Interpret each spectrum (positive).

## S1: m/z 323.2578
67.0545 9 C5H7+
69.0702 9 C5H9+
81.0701 20 C6H9+
83.0857 10 C6H11+
95.0855 23 C7H11+
97.1013 10 C7H13+
109.1010 17 C8H13+
245.2261 10 C18H29+ loss of C2H6O3
263.2368 23 C18H31O+ loss of C2H4O2
291.2312 100 C19H31O2+ loss of CH4O
What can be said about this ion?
Composition C20H35O3+; not identified further. Elutes at 7.3 min.

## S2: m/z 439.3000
175.0061 9
186.0051 4
203.0003 3
229.0374 3
243.0522 3
319.1946 3
355.1796 4
357.1718 3
379.2819 28 C21H40NaO4+ loss of C2H4O2
439.3024 100 C23H44NaO6+ (precursor)
Annotation?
Likely formula C23H44O6 ([M+Na]+, ion C23H44NaO6+). Elutes at 7.4 min.
Ranked candidates for C23H44O6 [M+Na]+: 2-O-[(3r)-3-(acetyloxy)octadecanoyl]-glycerol, CCCCCCCCCCCCCCCC(CC(=O)OC(CO)CO)OC(C)=O (11%); CC(=O)OC(CCCCCCCCCCCCC(C)C)CC(=O)OC(CO)CO (9%); none of these (80%)

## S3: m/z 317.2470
67.0545 36 C5H7+
81.0700 41 C6H9+
91.0542 31 C7H7+
95.0855 34 C7H11+
105.0699 51 C8H9+
119.0855 33 C9H11+ loss of C12H22O2
131.0854 52 C10H11+ loss of C11H22O2
145.1011 39 C11H13+ loss of C10H20O2
285.2207 43 C20H29O+ loss of CH4O
317.2470 100 C21H33O2+ (precursor)
What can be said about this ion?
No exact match. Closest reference: FA 20:4;O ([M+H-H2O]+ 303.2319), shifted by +14.0157 (+CH2). 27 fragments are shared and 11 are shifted. That gives C21H33O2+. Most simply one more CH2 (methylated form or homolog), position undetermined. The scaffold is a hypothesis. Elutes at 7.4 min.

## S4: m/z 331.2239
91.0541 10 C7H7+
95.0856 1 C7H11+
105.0695 1 C8H9+
131.0850 1 C10H11+
147.1167 1 C11H15+ loss of C8H17NaO3
159.1163 1 C12H15+ loss of C7H17NaO3
240.2688 4
291.2307 1 C19H31O2+ loss of HNaO
299.2112 4
331.2242 100 C19H32NaO3+ (precursor)
Which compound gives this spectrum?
Composition C19H32NaO3+; not identified further. This ion alone may not settle the call. Elutes at 7.5 min.

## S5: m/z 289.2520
81.0700 25 C6H9+
90.9767 34
93.0697 33 C7H9+ loss of C13H24O
95.0855 34 C7H11+ loss of C13H22O
107.0855 32 C8H11+ loss of C12H22O
121.1011 43 C9H13+ loss of C11H20O
135.1168 32 C10H15+ loss of C10H18O
149.1326 23 C11H17+ loss of C9H16O
267.0582 30
289.2520 100 C20H33O+ (precursor)
Best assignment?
Composition C20H33O+; not identified further. Elutes at 7.5 min.

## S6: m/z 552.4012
59.0496 5 C3H7O+
60.0812 6 C3H10N+
86.0966 15 C5H12N+
104.1070 89 C5H14NO+
124.9997 6 C2H6O4P+
184.0733 100 C5H15NO4P+
185.0767 2
375.1285 2
534.3878 3
552.4016 9 C28H59NO7P+ (precursor)
What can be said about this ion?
[M+H]+ of LPC 20:0, C28H58NO7P (rule-based lipid annotation). The spectrum gives chain length, not branching or attachment site. Elutes at 7.6 min.

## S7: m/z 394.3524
57.0703 24 C4H9+
71.0857 20 C5H11+
81.0700 6 C6H9+
85.1013 22 C6H13+
89.0598 100
95.0854 6 C7H11+
97.1014 6 C7H13+
133.0861 30
195.1226 31 C8H19O5+ loss of C13H29N
377.3260 14 C21H45O5+ loss of NH3
What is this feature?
Likely formula C21H44O5 ([M+NH4]+, ion C21H48NO5+). Elutes at 7.6 min.
Ranked candidates for C21H44O5 [M+NH4]+: 2-[2-[2-(2-tridecoxyethoxy)ethoxy]ethoxy]ethanol, CCCCCCCCCCCCCOCCOCCOCCOCCO (30%); 2-[2-[2-[2-(11-methyldodecoxy)ethoxy]ethoxy]ethoxy]ethanol, CC(C)CCCCCCCCCCOCCOCCOCCOCCO (5%); none of these (65%)

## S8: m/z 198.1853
69.0702 42 C5H9+ loss of C7H15NO
81.0700 36 C6H9+ loss of C6H15NO
83.0856 100 C6H11+ loss of C6H13NO
97.1011 65 C7H13+ loss of C5H11NO
100.0756 33 C5H10NO+ loss of C7H14
107.0855 37 C8H11+ loss of C4H13NO
115.9640 55
163.1481 96 C12H19+ loss of H2O + NH3
181.1586 50 C12H21O+ loss of NH3
198.1851 84 C12H24NO+ (precursor)
Which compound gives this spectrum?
Composition C12H24NO+; not identified further. Likely class: Fatty Acyls. Elutes at 7.8 min.
Ranked candidates for C12H25NO2 [M+H-H2O]+: 3-hydroxydodecanamide, CCCCCCCCCC(O)CC(N)=O (7%); CCCCCCC(O)CCCCC(N)=O (in silico) (3%); none of these (90%)

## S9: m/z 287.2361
105.0698 20 C8H9+ loss of C12H22O
131.0855 22 C10H11+ loss of C10H20O
133.1009 13 C10H13+ loss of C10H18O
157.1008 12 C12H13+ loss of C8H18O
171.1168 14 C13H15+ loss of C7H16O
185.1322 12 C14H17+ loss of C6H14O
187.1485 11 C14H19+ loss of C6H12O
203.1793 17 C15H23+ loss of C5H8O
269.2259 74 C20H29+ loss of H2O
287.2364 100 C20H31O+ (precursor)
Which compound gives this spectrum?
Composition C20H31O+; not identified further. Elutes at 7.9 min.

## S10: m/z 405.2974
67.0544 5 C5H7+
69.0701 6 C5H9+
71.0858 8 C5H11+
81.0702 7 C6H9+
95.0854 10 C7H11+
97.0648 6 C6H9O+
109.1011 6 C8H13+
177.1284 4
358.3091 4
405.2964 100 C23H42NaO4+ (precursor)
What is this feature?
Composition C23H42NaO4+; not identified further. This ion alone may not settle the call. Elutes at 8.0 min.

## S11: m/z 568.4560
59.0495 5 C3H7O+
81.0699 13 C6H9+
102.0912 39 C5H12NO+
123.1167 43 C9H15+
184.0732 5
311.2938 63 C20H39O2+
330.0451 5
368.3519 100 C23H46NO2+
369.3556 7
568.4595 31 C33H62NO6+ (precursor)
What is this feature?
Likely formula C33H61NO6 ([M+H]+, ion C33H62NO6+). Elutes at 8.1 min.
Ranked candidates for C33H61NO6 [M+H]+: CCCCCCCCCCCCCCCCCC(=O)OCCN1C(C)(C)CC(OC(=O)CCC(=O)O)CC1(C)C (in silico) (22%); none of these (78%)

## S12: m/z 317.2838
67.0545 19 C5H7+
81.0700 27 C6H9+
93.0700 31 C7H9+
95.0855 32 C7H11+
107.0854 28 C8H11+
109.1011 16 C8H13+
121.1011 34 C9H13+ loss of C13H24O
135.1167 39 C10H15+ loss of C12H22O
149.1323 27 C11H17+ loss of C11H20O
317.2836 100 C22H37O+ (precursor)
Annotation?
Composition C22H37O+; not identified further. Elutes at 8.2 min.

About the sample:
Organism: Mus musculus
MS platform: Q Exactive
Material: serum
Strain: C57BL/6N
Extract: methanol-water (4:1)
Method: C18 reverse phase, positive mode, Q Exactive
Treatment: sleep deprivation
Title: ONR Primary - plasma
Repository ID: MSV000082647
